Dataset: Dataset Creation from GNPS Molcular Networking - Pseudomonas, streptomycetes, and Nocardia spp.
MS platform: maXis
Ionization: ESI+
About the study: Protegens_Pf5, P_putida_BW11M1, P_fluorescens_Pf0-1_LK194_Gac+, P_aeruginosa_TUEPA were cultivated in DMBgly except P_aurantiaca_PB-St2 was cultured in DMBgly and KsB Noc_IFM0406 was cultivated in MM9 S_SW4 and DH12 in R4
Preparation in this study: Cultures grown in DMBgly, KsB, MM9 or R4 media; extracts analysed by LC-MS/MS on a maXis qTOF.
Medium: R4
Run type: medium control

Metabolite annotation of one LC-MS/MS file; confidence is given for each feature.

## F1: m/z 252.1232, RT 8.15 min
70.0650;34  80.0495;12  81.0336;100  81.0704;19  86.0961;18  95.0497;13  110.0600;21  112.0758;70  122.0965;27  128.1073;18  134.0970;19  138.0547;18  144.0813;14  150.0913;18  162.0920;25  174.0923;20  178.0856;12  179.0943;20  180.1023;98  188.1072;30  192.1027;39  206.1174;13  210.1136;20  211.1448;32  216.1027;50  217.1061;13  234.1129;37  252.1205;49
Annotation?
Ion C13H18NO4+, likely [M+H]+ of C13H17NO4; structure open. Estimated probability 0.82.
Peaks: m/z 70.0650 C4H8N+; m/z 80.0495 C5H6N+; m/z 81.0336 C5H5O+; m/z 81.0704 C6H9+; m/z 86.0961 C5H12N+; m/z 95.0497 C6H7O+; m/z 110.0600 C6H8NO+; m/z 112.0758 C6H10NO+; m/z 122.0965 C8H12N+; m/z 128.1073 C7H14NO+; m/z 134.0970 C9H12N+; m/z 138.0547 C7H8NO2+; m/z 144.0813 C10H10N+; m/z 150.0913 C9H12NO+; m/z 162.0920 C10H12NO+ (loss of C3H6O3); m/z 174.0923 C11H12NO+ (loss of C2H6O3); m/z 178.0856 C10H12NO2+ (loss of C3H6O2); m/z 179.0943 C10H13NO2+•; m/z 180.1023 C10H14NO2+ (loss of C3H4O2); m/z 188.1072 C12H14NO+ (loss of CH2O2 + H2O); m/z 192.1027 C11H14NO2+ (loss of C2H4O2); m/z 206.1174 C12H16NO2+ (loss of CH2O2); m/z 210.1136 C11H16NO3+ (loss of C2H2O); m/z 216.1027 C13H14NO2+ (loss of 2 H2O); m/z 234.1129 C13H16NO3+ (loss of H2O); m/z 252.1205 C13H18NO4+ precursor

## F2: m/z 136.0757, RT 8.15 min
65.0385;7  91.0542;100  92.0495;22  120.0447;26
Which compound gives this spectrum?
The ion is C8H10NO+. Estimated probability 1.00.
Peaks: m/z 65.0385 C5H5+ (loss of C3H5NO); m/z 91.0542 C7H7+ (loss of CH3NO); m/z 92.0495 C6H6N+ (loss of C2H4O); m/z 120.0447 C7H6NO+ (loss of CH4)

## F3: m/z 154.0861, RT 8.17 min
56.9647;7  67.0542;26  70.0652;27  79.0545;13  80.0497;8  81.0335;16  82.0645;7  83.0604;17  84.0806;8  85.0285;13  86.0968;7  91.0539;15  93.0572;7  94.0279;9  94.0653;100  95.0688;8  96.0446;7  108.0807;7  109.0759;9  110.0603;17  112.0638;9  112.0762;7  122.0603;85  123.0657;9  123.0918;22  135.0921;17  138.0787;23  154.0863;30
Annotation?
Ion C8H12NO2+, likely [M+H]+ of C8H11NO2; structure open. Estimated probability 0.94.
Candidates for C8H11NO2 [M+H]+, with the chance of each: methyl 3-pyrrolidin-2-ylprop-2-ynoate, COC(=O)C#CC1CCCN1 43%; 1-methoxy-5,6,7,8-tetrahydropyrrolizin-3-one, COC1=CC(=O)N2CCCC12 3%; not listed 54%
Peaks: m/z 67.0542 C5H7+ (loss of C3H5NO2); m/z 70.0652 C4H8N+ (loss of C4H4O2); m/z 79.0545 C6H7+ (loss of C2H5NO2); m/z 80.0497 C5H6N+ (loss of C3H6O2); m/z 81.0335 C5H5O+ (loss of C3H7NO); m/z 82.0645 C5H8N+ (loss of C3H4O2); m/z 84.0806 C5H10N+ (loss of C3H2O2); m/z 85.0285 C4H5O2+ (loss of C4H7N); m/z 91.0539 C7H7+ (loss of CH5NO2); m/z 94.0653 C6H8N+ (loss of C2H4O2); m/z 96.0446 C5H6NO+ (loss of C3H6O); m/z 108.0807 C7H10N+ (loss of CH2O2); m/z 110.0603 C6H8NO+ (loss of C2H4O); m/z 112.0762 C6H10NO+ (loss of C2H2O); m/z 122.0603 C7H8NO+ (loss of CH4O); m/z 154.0863 C8H12NO2+ precursor

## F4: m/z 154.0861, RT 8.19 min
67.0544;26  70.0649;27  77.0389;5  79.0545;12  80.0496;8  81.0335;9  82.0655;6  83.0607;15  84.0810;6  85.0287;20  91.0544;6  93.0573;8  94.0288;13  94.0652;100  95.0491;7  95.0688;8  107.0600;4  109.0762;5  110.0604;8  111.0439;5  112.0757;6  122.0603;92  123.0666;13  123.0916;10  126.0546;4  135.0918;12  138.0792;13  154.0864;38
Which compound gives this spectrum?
Ion C8H12NO2+, likely [M+H]+ of C8H11NO2; structure open. Estimated probability 0.96.
Candidates for C8H11NO2 [M+H]+, with the chance of each: methyl 3-pyrrolidin-2-ylprop-2-ynoate, COC(=O)C#CC1CCCN1 43%; 1-methoxy-5,6,7,8-tetrahydropyrrolizin-3-one, COC1=CC(=O)N2CCCC12 3%; not listed 54%
Peaks: m/z 67.0544 C5H7+ (loss of C3H5NO2); m/z 70.0649 C4H8N+ (loss of C4H4O2); m/z 77.0389 C6H5+ (loss of C2H7NO2); m/z 79.0545 C6H7+ (loss of C2H5NO2); m/z 80.0496 C5H6N+ (loss of C3H6O2); m/z 81.0335 C5H5O+ (loss of C3H7NO); m/z 82.0655 C5H8N+ (loss of C3H4O2); m/z 84.0810 C5H10N+ (loss of C3H2O2); m/z 85.0287 C4H5O2+ (loss of C4H7N); m/z 91.0544 C7H7+ (loss of CH5NO2); m/z 94.0288 C5H4NO+ (loss of C3H8O); m/z 94.0652 C6H8N+ (loss of C2H4O2); m/z 95.0491 C6H7O+ (loss of C2H5NO); m/z 110.0604 C6H8NO+ (loss of C2H4O); m/z 111.0439 C6H7O2+ (loss of C2H5N); m/z 112.0757 C6H10NO+ (loss of C2H2O); m/z 122.0603 C7H8NO+ (loss of CH4O); m/z 126.0546 C6H8NO2+ (loss of C2H4); m/z 154.0864 C8H12NO2+ precursor

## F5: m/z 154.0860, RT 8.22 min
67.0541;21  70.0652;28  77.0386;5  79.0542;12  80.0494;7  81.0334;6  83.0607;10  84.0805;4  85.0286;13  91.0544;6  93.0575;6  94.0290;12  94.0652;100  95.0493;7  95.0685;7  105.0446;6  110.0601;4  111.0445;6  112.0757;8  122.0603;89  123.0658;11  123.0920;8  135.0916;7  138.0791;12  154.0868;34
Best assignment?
Ion C8H12NO2+, likely [M+H]+ of C8H11NO2; structure open. Estimated probability 0.97.
Candidates for C8H11NO2 [M+H]+, with the chance of each: methyl 3-pyrrolidin-2-ylprop-2-ynoate, COC(=O)C#CC1CCCN1 43%; 1-methoxy-5,6,7,8-tetrahydropyrrolizin-3-one, COC1=CC(=O)N2CCCC12 3%; not listed 54%
Peaks: m/z 67.0541 C5H7+ (loss of C3H5NO2); m/z 70.0652 C4H8N+ (loss of C4H4O2); m/z 77.0386 C6H5+ (loss of C2H7NO2); m/z 79.0542 C6H7+ (loss of C2H5NO2); m/z 80.0494 C5H6N+ (loss of C3H6O2); m/z 81.0334 C5H5O+ (loss of C3H7NO); m/z 84.0805 C5H10N+ (loss of C3H2O2); m/z 85.0286 C4H5O2+ (loss of C4H7N); m/z 91.0544 C7H7+ (loss of CH5NO2); m/z 94.0290 C5H4NO+ (loss of C3H8O); m/z 94.0652 C6H8N+ (loss of C2H4O2); m/z 95.0493 C6H7O+ (loss of C2H5NO); m/z 110.0601 C6H8NO+ (loss of C2H4O); m/z 111.0445 C6H7O2+ (loss of C2H5N); m/z 112.0757 C6H10NO+ (loss of C2H2O); m/z 122.0603 C7H8NO+ (loss of CH4O); m/z 154.0868 C8H12NO2+ precursor

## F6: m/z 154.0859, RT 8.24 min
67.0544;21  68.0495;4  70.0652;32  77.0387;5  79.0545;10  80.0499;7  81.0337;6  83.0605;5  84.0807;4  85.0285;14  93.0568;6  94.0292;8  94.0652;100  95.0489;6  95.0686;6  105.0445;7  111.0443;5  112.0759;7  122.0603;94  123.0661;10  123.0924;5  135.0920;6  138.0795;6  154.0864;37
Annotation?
Ion C8H12NO2+, likely [M+H]+ of C8H11NO2; structure open. Estimated probability 0.97.
Candidates for C8H11NO2 [M+H]+, with the chance of each: methyl 3-pyrrolidin-2-ylprop-2-ynoate, COC(=O)C#CC1CCCN1 43%; 1-methoxy-5,6,7,8-tetrahydropyrrolizin-3-one, COC1=CC(=O)N2CCCC12 3%; not listed 54%
Peaks: m/z 67.0544 C5H7+ (loss of C3H5NO2); m/z 68.0495 C4H6N+ (loss of C4H6O2); m/z 70.0652 C4H8N+ (loss of C4H4O2); m/z 77.0387 C6H5+ (loss of C2H7NO2); m/z 79.0545 C6H7+ (loss of C2H5NO2); m/z 80.0499 C5H6N+ (loss of C3H6O2); m/z 81.0337 C5H5O+ (loss of C3H7NO); m/z 84.0807 C5H10N+ (loss of C3H2O2); m/z 85.0285 C4H5O2+ (loss of C4H7N); m/z 94.0292 C5H4NO+ (loss of C3H8O); m/z 94.0652 C6H8N+ (loss of C2H4O2); m/z 95.0489 C6H7O+ (loss of C2H5NO); m/z 111.0443 C6H7O2+ (loss of C2H5N); m/z 112.0759 C6H10NO+ (loss of C2H2O); m/z 122.0603 C7H8NO+ (loss of CH4O); m/z 154.0864 C8H12NO2+ precursor

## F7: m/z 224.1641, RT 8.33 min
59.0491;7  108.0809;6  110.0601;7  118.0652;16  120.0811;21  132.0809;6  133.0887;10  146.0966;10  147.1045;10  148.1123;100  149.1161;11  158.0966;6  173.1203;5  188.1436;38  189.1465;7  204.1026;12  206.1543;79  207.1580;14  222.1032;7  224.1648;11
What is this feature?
Ion C13H22NO2+, likely [M+H]+ of C13H21NO2; structure open. Class: Benzene and substituted derivatives. Estimated probability 0.97.
Candidates for C13H21NO2 [M+H]+, with the chance of each: 1-[N-(2-hydroxypropyl)-4-methylanilino]propan-2-ol, Cc1ccc(N(CC(C)O)CC(C)O)cc1 34%; 1-[N-(2-hydroxypropyl)-3-methylanilino]propan-2-ol, Cc1cccc(N(CC(C)O)CC(C)O)c1 15%; 1-[N-(2-hydroxypropyl)-2-methylanilino]propan-2-ol, Cc1ccccc1N(CC(C)O)CC(C)O 6%; not listed 45%
Peaks: m/z 59.0491 C3H7O+; m/z 108.0809 C7H10N+; m/z 110.0601 C6H8NO+; m/z 118.0652 C8H8N+; m/z 120.0811 C8H10N+; m/z 146.0966 C10H12N+ (loss of C3H10O2); m/z 147.1045 C10H13N+•; m/z 148.1123 C10H14N+ (loss of C3H8O2); m/z 158.0966 C11H12N+ (loss of C2H10O2); m/z 188.1436 C13H18N+ (loss of 2 H2O); m/z 206.1543 C13H20NO+ (loss of H2O); m/z 224.1648 C13H22NO2+ precursor

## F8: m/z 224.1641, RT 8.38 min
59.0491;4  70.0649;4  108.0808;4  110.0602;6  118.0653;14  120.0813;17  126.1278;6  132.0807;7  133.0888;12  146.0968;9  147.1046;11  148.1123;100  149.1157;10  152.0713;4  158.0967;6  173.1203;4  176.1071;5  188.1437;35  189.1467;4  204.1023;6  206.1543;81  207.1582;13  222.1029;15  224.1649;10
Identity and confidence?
Ion C13H22NO2+, likely [M+H]+ of C13H21NO2; structure open. Class: Benzene and substituted derivatives. Estimated probability 0.97.
Candidates for C13H21NO2 [M+H]+, with the chance of each: 1-[N-(2-hydroxypropyl)-4-methylanilino]propan-2-ol, Cc1ccc(N(CC(C)O)CC(C)O)cc1 34%; 1-[N-(2-hydroxypropyl)-3-methylanilino]propan-2-ol, Cc1cccc(N(CC(C)O)CC(C)O)c1 15%; 1-[N-(2-hydroxypropyl)-2-methylanilino]propan-2-ol, Cc1ccccc1N(CC(C)O)CC(C)O 6%; not listed 45%
Peaks: m/z 59.0491 C3H7O+; m/z 70.0649 C4H8N+; m/z 108.0808 C7H10N+; m/z 110.0602 C6H8NO+; m/z 118.0653 C8H8N+; m/z 120.0813 C8H10N+; m/z 126.1278 C8H16N+ (loss of C5H6O2); m/z 146.0968 C10H12N+ (loss of C3H10O2); m/z 147.1046 C10H13N+•; m/z 148.1123 C10H14N+ (loss of C3H8O2); m/z 152.0713 C8H10NO2+ (loss of C5H12); m/z 158.0967 C11H12N+ (loss of C2H10O2); m/z 176.1071 C11H14NO+ (loss of C2H8O); m/z 188.1437 C13H18N+ (loss of 2 H2O); m/z 206.1543 C13H20NO+ (loss of H2O); m/z 224.1649 C13H22NO2+ precursor

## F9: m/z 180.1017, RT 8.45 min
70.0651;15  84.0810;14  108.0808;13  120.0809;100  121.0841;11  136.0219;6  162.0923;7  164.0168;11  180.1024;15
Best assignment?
Ion C10H14NO2+, likely [M+H]+ of C10H13NO2; structure open. Estimated probability 0.93.
Peaks: m/z 70.0651 C4H8N+; m/z 84.0810 C5H10N+ (loss of C5H4O2); m/z 108.0808 C7H10N+ (loss of C3H4O2); m/z 120.0809 C8H10N+ (loss of C2H4O2); m/z 162.0923 C10H12NO+ (loss of H2O); m/z 180.1024 C10H14NO2+ precursor

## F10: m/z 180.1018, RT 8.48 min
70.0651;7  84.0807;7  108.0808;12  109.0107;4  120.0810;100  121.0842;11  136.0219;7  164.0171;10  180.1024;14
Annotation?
Ion C10H14NO2+, likely [M+H]+ of C10H13NO2; structure open. Estimated probability 0.94.
Peaks: m/z 70.0651 C4H8N+; m/z 84.0807 C5H10N+ (loss of C5H4O2); m/z 108.0808 C7H10N+ (loss of C3H4O2); m/z 120.0810 C8H10N+ (loss of C2H4O2); m/z 180.1024 C10H14NO2+ precursor

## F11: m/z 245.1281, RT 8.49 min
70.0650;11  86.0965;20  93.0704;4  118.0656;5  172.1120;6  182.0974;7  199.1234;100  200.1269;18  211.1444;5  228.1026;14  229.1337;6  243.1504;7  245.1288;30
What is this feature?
Ion C14H17N2O2+, likely [M+H]+ of C14H16N2O2; structure open. Estimated probability 0.77.
Peaks: m/z 70.0650 C4H8N+; m/z 86.0965 C5H12N+; m/z 93.0704 C7H9+; m/z 118.0656 C8H8N+; m/z 172.1120 C12H14N+ (loss of C2H3NO2); m/z 182.0974 C13H12N+ (loss of CH5NO2); m/z 199.1234 C13H15N2+ (loss of CH2O2); m/z 228.1026 C14H14NO2+ (loss of NH3); m/z 245.1288 C14H17N2O2+ precursor

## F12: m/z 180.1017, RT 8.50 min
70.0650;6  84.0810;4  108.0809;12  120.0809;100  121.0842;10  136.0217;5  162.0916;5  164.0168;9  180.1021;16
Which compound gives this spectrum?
Ion C10H14NO2+, likely [M+H]+ of C10H13NO2; structure open. Estimated probability 0.94.
Peaks: m/z 70.0650 C4H8N+; m/z 84.0810 C5H10N+ (loss of C5H4O2); m/z 108.0809 C7H10N+ (loss of C3H4O2); m/z 120.0809 C8H10N+ (loss of C2H4O2); m/z 162.0916 C10H12NO+ (loss of H2O); m/z 180.1021 C10H14NO2+ precursor

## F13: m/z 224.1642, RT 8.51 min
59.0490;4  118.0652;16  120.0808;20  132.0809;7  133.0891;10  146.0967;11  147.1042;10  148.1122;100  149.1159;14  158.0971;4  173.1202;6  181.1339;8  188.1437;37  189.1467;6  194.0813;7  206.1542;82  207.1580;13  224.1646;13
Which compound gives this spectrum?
Ion C13H22NO2+, likely [M+H]+ of C13H21NO2; structure open. Class: Benzene and substituted derivatives. Estimated probability 0.98.
Candidates for C13H21NO2 [M+H]+, with the chance of each: 1-[N-(2-hydroxypropyl)-4-methylanilino]propan-2-ol, Cc1ccc(N(CC(C)O)CC(C)O)cc1 34%; 1-[N-(2-hydroxypropyl)-3-methylanilino]propan-2-ol, Cc1cccc(N(CC(C)O)CC(C)O)c1 15%; 1-[N-(2-hydroxypropyl)-2-methylanilino]propan-2-ol, Cc1ccccc1N(CC(C)O)CC(C)O 6%; not listed 45%
Peaks: m/z 59.0490 C3H7O+; m/z 118.0652 C8H8N+; m/z 120.0808 C8H10N+; m/z 146.0967 C10H12N+ (loss of C3H10O2); m/z 148.1122 C10H14N+ (loss of C3H8O2); m/z 158.0971 C11H12N+ (loss of C2H10O2); m/z 188.1437 C13H18N+ (loss of 2 H2O); m/z 206.1542 C13H20NO+ (loss of H2O); m/z 224.1646 C13H22NO2+ precursor

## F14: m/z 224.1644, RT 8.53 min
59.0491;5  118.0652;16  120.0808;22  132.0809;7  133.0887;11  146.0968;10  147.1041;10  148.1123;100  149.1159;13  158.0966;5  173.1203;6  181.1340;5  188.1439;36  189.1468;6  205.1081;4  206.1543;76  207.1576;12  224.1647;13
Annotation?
Ion C13H22NO2+, likely [M+H]+ of C13H21NO2; structure open. Class: Benzene and substituted derivatives. Estimated probability 0.98.
Candidates for C13H21NO2 [M+H]+, with the chance of each: 1-[N-(2-hydroxypropyl)-4-methylanilino]propan-2-ol, Cc1ccc(N(CC(C)O)CC(C)O)cc1 34%; 1-[N-(2-hydroxypropyl)-3-methylanilino]propan-2-ol, Cc1cccc(N(CC(C)O)CC(C)O)c1 15%; 1-[N-(2-hydroxypropyl)-2-methylanilino]propan-2-ol, Cc1ccccc1N(CC(C)O)CC(C)O 6%; not listed 45%
Peaks: m/z 59.0491 C3H7O+; m/z 118.0652 C8H8N+; m/z 120.0808 C8H10N+; m/z 146.0968 C10H12N+ (loss of C3H10O2); m/z 148.1123 C10H14N+ (loss of C3H8O2); m/z 158.0966 C11H12N+ (loss of C2H10O2); m/z 188.1439 C13H18N+ (loss of 2 H2O); m/z 206.1543 C13H20NO+ (loss of H2O); m/z 224.1647 C13H22NO2+ precursor

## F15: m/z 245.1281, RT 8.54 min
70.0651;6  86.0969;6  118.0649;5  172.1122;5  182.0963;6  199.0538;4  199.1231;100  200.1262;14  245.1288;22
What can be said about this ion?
Ion C14H17N2O2+, likely [M+H]+ of C14H16N2O2; structure open. Estimated probability 0.78.
Peaks: m/z 70.0651 C4H8N+; m/z 86.0969 C5H12N+; m/z 118.0649 C8H8N+; m/z 172.1122 C12H14N+ (loss of C2H3NO2); m/z 182.0963 C13H12N+ (loss of CH5NO2); m/z 199.1231 C13H15N2+ (loss of CH2O2); m/z 245.1288 C14H17N2O2+ precursor

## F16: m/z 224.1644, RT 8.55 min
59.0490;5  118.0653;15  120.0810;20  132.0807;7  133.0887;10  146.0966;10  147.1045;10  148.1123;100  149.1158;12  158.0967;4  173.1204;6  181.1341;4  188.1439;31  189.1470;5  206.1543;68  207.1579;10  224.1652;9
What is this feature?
Ion C13H22NO2+, likely [M+H]+ of C13H21NO2; structure open. Class: Benzene and substituted derivatives. Estimated probability 0.99.
Candidates for C13H21NO2 [M+H]+, with the chance of each: 1-[N-(2-hydroxypropyl)-4-methylanilino]propan-2-ol, Cc1ccc(N(CC(C)O)CC(C)O)cc1 34%; 1-[N-(2-hydroxypropyl)-3-methylanilino]propan-2-ol, Cc1cccc(N(CC(C)O)CC(C)O)c1 15%; 1-[N-(2-hydroxypropyl)-2-methylanilino]propan-2-ol, Cc1ccccc1N(CC(C)O)CC(C)O 6%; not listed 45%
Peaks: m/z 59.0490 C3H7O+; m/z 118.0653 C8H8N+; m/z 120.0810 C8H10N+; m/z 146.0966 C10H12N+ (loss of C3H10O2); m/z 148.1123 C10H14N+ (loss of C3H8O2); m/z 158.0967 C11H12N+ (loss of C2H10O2); m/z 188.1439 C13H18N+ (loss of 2 H2O); m/z 206.1543 C13H20NO+ (loss of H2O); m/z 224.1652 C13H22NO2+ precursor

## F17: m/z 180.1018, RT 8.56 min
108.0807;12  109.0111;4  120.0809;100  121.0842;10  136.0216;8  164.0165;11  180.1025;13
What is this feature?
Ion C10H14NO2+, likely [M+H]+ of C10H13NO2; structure open. Estimated probability 0.94.
Peaks: m/z 108.0807 C7H10N+ (loss of C3H4O2); m/z 120.0809 C8H10N+ (loss of C2H4O2); m/z 180.1025 C10H14NO2+ precursor

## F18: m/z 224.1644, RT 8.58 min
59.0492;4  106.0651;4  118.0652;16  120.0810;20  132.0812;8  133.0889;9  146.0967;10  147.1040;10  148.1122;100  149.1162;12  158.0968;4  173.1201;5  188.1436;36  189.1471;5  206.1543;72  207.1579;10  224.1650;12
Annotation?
Ion C13H22NO2+, likely [M+H]+ of C13H21NO2; structure open. Class: Benzene and substituted derivatives. Estimated probability 0.99.
Candidates for C13H21NO2 [M+H]+, with the chance of each: 1-[N-(2-hydroxypropyl)-4-methylanilino]propan-2-ol, Cc1ccc(N(CC(C)O)CC(C)O)cc1 34%; 1-[N-(2-hydroxypropyl)-3-methylanilino]propan-2-ol, Cc1cccc(N(CC(C)O)CC(C)O)c1 15%; 1-[N-(2-hydroxypropyl)-2-methylanilino]propan-2-ol, Cc1ccccc1N(CC(C)O)CC(C)O 6%; not listed 45%
Peaks: m/z 59.0492 C3H7O+; m/z 106.0651 C7H8N+; m/z 118.0652 C8H8N+; m/z 120.0810 C8H10N+; m/z 146.0967 C10H12N+ (loss of C3H10O2); m/z 148.1122 C10H14N+ (loss of C3H8O2); m/z 158.0968 C11H12N+ (loss of C2H10O2); m/z 188.1436 C13H18N+ (loss of 2 H2O); m/z 206.1543 C13H20NO+ (loss of H2O); m/z 224.1650 C13H22NO2+ precursor

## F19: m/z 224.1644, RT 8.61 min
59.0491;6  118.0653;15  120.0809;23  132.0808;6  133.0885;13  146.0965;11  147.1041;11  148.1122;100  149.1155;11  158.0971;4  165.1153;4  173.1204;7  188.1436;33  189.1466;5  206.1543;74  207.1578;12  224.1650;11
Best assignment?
Ion C13H22NO2+, likely [M+H]+ of C13H21NO2; structure open. Class: Benzene and substituted derivatives. Estimated probability 0.98.
Candidates for C13H21NO2 [M+H]+, with the chance of each: 1-[N-(2-hydroxypropyl)-4-methylanilino]propan-2-ol, Cc1ccc(N(CC(C)O)CC(C)O)cc1 34%; 1-[N-(2-hydroxypropyl)-3-methylanilino]propan-2-ol, Cc1cccc(N(CC(C)O)CC(C)O)c1 15%; 1-[N-(2-hydroxypropyl)-2-methylanilino]propan-2-ol, Cc1ccccc1N(CC(C)O)CC(C)O 6%; not listed 45%
Peaks: m/z 59.0491 C3H7O+; m/z 118.0653 C8H8N+; m/z 120.0809 C8H10N+; m/z 146.0965 C10H12N+ (loss of C3H10O2); m/z 147.1041 C10H13N+•; m/z 148.1122 C10H14N+ (loss of C3H8O2); m/z 158.0971 C11H12N+ (loss of C2H10O2); m/z 188.1436 C13H18N+ (loss of 2 H2O); m/z 206.1543 C13H20NO+ (loss of H2O); m/z 224.1650 C13H22NO2+ precursor

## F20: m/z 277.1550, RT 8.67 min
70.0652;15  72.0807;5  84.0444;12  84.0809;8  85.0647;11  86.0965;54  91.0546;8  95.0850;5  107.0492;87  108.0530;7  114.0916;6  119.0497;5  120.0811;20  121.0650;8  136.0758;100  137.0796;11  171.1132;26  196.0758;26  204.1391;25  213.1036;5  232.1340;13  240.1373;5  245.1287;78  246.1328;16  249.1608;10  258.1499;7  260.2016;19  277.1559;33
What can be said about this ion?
The ion is C15H21N2O3+. Class: Carboxylic acids and derivatives. Estimated probability 1.00.
Peaks: m/z 70.0652 C4H8N+; m/z 72.0807 C4H10N+; m/z 84.0444 C4H6NO+; m/z 84.0809 C5H10N+; m/z 85.0647 C5H9O+; m/z 86.0965 C5H12N+; m/z 91.0546 C7H7+; m/z 95.0850 C7H11+; m/z 107.0492 C7H7O+; m/z 114.0916 C6H12NO+; m/z 119.0497 C8H7O+; m/z 120.0811 C8H10N+; m/z 121.0650 C8H9O+; m/z 136.0758 C8H10NO+; m/z 171.1132 C8H15N2O2+; m/z 196.0758 C13H10NO+ (loss of C2H11NO2); m/z 204.1391 C13H18NO+ (loss of C2H3NO2); m/z 213.1036 C13H13N2O+ (loss of C2H8O2); m/z 232.1340 C14H18NO2+ (loss of CH3NO); m/z 245.1287 C14H17N2O2+ (loss of CH4O); m/z 249.1608 C14H21N2O2+ (loss of CO); m/z 277.1559 C15H21N2O3+ precursor

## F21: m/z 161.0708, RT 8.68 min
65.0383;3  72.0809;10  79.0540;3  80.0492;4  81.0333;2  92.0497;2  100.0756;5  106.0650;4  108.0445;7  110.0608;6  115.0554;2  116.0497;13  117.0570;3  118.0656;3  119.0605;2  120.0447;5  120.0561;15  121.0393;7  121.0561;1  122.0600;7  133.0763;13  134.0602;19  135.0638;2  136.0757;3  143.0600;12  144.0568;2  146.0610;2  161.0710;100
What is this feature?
Ion C9H9N2O+, likely [M+H]+ of C9H8N2O; structure open. Estimated probability 0.93.
Peaks: m/z 65.0383 C5H5+ (loss of C4H4N2O); m/z 79.0540 C6H7+ (loss of C3H2N2O); m/z 80.0492 C5H6N+ (loss of C4H3NO); m/z 81.0333 C5H5O+ (loss of C4H4N2); m/z 92.0497 C6H6N+ (loss of C3H3NO); m/z 106.0650 C7H8N+ (loss of C2HNO); m/z 108.0445 C6H6NO+ (loss of C3H3N); m/z 116.0497 C8H6N+ (loss of CH3NO); m/z 117.0570 C8H7N+•; m/z 118.0656 C8H8N+ (loss of HNCO); m/z 119.0605 C7H7N2+ (loss of C2H2O); m/z 120.0447 C7H6NO+ (loss of C2H3N); m/z 121.0393 C6H5N2O+ (loss of C3H4); m/z 122.0600 C7H8NO+ (loss of C2HN); m/z 133.0763 C8H9N2+ (loss of CO); m/z 134.0602 C8H8NO+ (loss of HCN); m/z 143.0600 C9H7N2+ (loss of H2O); m/z 161.0710 C9H9N2O+ precursor

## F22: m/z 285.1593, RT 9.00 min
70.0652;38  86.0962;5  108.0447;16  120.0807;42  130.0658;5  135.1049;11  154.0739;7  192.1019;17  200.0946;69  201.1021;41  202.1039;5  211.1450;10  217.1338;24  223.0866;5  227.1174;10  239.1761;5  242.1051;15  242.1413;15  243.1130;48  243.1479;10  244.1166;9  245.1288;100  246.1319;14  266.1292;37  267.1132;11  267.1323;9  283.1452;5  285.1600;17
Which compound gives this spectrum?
Ion C17H21N2O2+, likely [M+H]+ of C17H20N2O2; structure open. Estimated probability 0.94.
Peaks: m/z 70.0652 C4H8N+; m/z 86.0962 C5H12N+; m/z 108.0447 C6H6NO+; m/z 120.0807 C8H10N+; m/z 130.0658 C9H8N+; m/z 135.1049 C9H13N+•; m/z 192.1019 C11H14NO2+ (loss of C6H7N); m/z 200.0946 C12H12N2O+•; m/z 201.1021 C12H13N2O+ (loss of C5H8O); m/z 217.1338 C13H17N2O+ (loss of C4H4O); m/z 223.0866 C14H11N2O+ (loss of C3H10O); m/z 227.1174 C14H15N2O+ (loss of C3H6O); m/z 242.1051 C14H14N2O2+•; m/z 242.1413 C15H18N2O+•; m/z 243.1130 C14H15N2O2+ (loss of C3H6); m/z 245.1288 C14H17N2O2+ (loss of C3H4); m/z 285.1600 C17H21N2O2+ precursor
